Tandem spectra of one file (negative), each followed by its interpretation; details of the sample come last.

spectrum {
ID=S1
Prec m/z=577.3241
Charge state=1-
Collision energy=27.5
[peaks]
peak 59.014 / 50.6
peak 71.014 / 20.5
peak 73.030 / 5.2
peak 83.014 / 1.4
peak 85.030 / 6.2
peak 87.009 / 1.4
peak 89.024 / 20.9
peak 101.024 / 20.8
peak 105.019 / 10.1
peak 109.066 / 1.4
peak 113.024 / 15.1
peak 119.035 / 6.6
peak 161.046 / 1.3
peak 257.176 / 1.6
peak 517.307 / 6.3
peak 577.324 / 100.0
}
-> Peaks explained: 101.024 C4H5O3-, 89.024 C3H5O3-, 59.014 C2H3O2-. The ion is C28H49O12-. Likely class: Prenol lipids.

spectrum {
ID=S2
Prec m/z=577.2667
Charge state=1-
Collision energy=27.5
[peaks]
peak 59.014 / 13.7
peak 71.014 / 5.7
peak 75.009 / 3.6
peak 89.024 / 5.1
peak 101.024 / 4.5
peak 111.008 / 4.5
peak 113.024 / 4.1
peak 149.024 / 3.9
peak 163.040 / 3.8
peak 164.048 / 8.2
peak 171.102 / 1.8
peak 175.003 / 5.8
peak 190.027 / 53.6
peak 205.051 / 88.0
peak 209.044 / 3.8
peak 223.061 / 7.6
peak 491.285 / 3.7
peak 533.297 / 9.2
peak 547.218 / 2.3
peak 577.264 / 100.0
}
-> Assigned ions: 223.061 C11H11O5-, 205.051 C11H9O4-, 101.024 C4H5O3-, 89.024 C3H5O3-, 71.014 C3H3O2-, 59.014 C2H3O2-. Ion C30H41O11-, likely [M-H]- of C30H42O11; structure open.
Candidates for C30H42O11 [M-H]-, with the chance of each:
COc1cc(C=CC(=O)OCC2OC(OC3CC(C)C(C=CC(C)=O)C(C)(C)C3)C(O)C(O)C2O)cc(OC)c1O (in silico) 12%
something else 88%

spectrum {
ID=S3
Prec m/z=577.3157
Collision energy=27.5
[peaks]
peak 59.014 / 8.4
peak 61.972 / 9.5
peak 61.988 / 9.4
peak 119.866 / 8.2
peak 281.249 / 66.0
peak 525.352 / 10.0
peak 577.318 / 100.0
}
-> No annotation.

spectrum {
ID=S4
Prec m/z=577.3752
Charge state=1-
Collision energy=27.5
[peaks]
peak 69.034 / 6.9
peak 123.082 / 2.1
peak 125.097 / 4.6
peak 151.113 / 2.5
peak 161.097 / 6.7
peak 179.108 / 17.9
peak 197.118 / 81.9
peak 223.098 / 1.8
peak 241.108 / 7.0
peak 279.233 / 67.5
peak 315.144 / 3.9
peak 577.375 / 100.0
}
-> Fragment formulas: 279.233 C18H31O2-, 241.108 C12H17O5-, 197.118 C11H17O3-, 179.108 C11H15O2-, 161.097 C11H13O-, 69.034 C4H5O-. Ion C33H53O8-, likely [M-H]- of C33H54O8; structure open.

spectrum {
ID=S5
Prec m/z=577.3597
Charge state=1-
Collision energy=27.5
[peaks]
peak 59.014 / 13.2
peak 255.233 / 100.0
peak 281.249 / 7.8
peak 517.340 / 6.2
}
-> Fragment formulas: 517.340 C27H49O9-, 281.249 C18H33O2-, 255.233 C16H31O2-, 59.014 C2H3O2-. The ion is C29H53O11-.

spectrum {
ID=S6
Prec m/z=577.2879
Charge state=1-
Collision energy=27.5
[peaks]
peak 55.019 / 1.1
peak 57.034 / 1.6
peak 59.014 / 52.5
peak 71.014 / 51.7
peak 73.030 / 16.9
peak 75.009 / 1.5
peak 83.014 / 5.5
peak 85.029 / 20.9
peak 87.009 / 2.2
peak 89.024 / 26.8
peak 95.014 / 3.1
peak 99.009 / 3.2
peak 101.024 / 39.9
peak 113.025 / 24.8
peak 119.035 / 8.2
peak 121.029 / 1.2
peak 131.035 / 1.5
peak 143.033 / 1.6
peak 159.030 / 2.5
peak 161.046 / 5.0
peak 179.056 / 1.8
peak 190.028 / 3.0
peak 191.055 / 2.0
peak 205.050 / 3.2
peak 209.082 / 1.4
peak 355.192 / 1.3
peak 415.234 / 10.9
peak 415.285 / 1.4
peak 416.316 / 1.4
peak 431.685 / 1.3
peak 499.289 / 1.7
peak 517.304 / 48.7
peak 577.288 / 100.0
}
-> Main product ions: 71.014 C3H3O2-, 59.014 C2H3O2-. Ion C27H45O13-, likely [M-H]- of C27H46O13; structure open. Likely class: Prenol lipids.

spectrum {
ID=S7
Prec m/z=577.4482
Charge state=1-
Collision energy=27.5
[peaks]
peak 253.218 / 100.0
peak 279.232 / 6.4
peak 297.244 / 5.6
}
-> Peaks explained: 297.244 C18H33O3-, 253.218 C16H29O2-. The ion is C35H61O6-.
Candidates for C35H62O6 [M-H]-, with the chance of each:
CCCCCCCCCCC=CCCC(O)C(O)CCC=CCCC(O)CCCCCC(O)CC1=CC(C)OC1=O 11%
Neoannonin, CCCCCCCCCCC(O)C1CCC(C2CCC(C(O)CCCCCCCCCCC3=CC(C)OC3=O)O2)O1 3%
something else 86%

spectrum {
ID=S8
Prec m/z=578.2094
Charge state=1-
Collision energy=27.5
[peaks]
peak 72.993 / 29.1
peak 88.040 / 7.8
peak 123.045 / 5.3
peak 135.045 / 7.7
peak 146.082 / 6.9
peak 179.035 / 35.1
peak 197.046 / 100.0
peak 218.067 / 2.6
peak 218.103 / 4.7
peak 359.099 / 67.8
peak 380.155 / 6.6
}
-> Fragments: 359.099 C15H19O10-, 197.046 C9H9O5-, 179.035 C9H7O4-, 135.045 C8H7O2-, 88.040 C3H6NO2-, 72.993 C2HO3-. Formula only (level 4): ion C24H36NO15-; adduct uncertain.

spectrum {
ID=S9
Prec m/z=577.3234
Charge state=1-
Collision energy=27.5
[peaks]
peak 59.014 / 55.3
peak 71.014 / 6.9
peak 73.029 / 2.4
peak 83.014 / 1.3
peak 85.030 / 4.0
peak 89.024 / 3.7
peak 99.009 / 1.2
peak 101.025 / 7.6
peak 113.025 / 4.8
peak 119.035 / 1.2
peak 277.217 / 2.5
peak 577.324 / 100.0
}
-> Fragment formulas: 101.025 C4H5O3-, 59.014 C2H3O2-. Ion C28H49O12-, likely [M-H]- of C28H50O12; structure open. Likely class: Prenol lipids.

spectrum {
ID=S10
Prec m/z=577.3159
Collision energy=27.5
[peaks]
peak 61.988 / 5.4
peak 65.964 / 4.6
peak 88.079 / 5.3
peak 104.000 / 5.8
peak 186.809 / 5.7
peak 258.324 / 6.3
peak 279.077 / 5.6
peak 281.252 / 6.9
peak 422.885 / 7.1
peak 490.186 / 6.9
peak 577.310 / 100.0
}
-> Not annotated.

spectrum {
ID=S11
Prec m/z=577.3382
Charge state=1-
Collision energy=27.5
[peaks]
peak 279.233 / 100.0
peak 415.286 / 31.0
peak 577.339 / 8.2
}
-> Fragment formulas: 415.286 C26H39O4-, 279.233 C18H31O2-. The ion is C32H49O9-.

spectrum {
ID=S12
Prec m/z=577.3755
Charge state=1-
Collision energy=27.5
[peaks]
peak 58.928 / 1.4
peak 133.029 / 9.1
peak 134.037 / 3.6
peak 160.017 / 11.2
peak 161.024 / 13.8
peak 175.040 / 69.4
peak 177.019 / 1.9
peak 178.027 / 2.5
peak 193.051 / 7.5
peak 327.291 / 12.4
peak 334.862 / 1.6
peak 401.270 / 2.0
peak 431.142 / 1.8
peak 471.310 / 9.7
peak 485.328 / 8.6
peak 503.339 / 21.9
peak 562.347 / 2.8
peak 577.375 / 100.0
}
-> Fragment formulas: 503.339 C30H47O6-, 327.291 C20H39O3-, 175.040 C10H7O3-, 161.024 C9H5O3-. The ion is C33H53O8-. Likely class: Cinnamic acids and derivatives.

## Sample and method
Source given for the study: Coptis chinensis
Mass spectrometer: Q Exactive
Title: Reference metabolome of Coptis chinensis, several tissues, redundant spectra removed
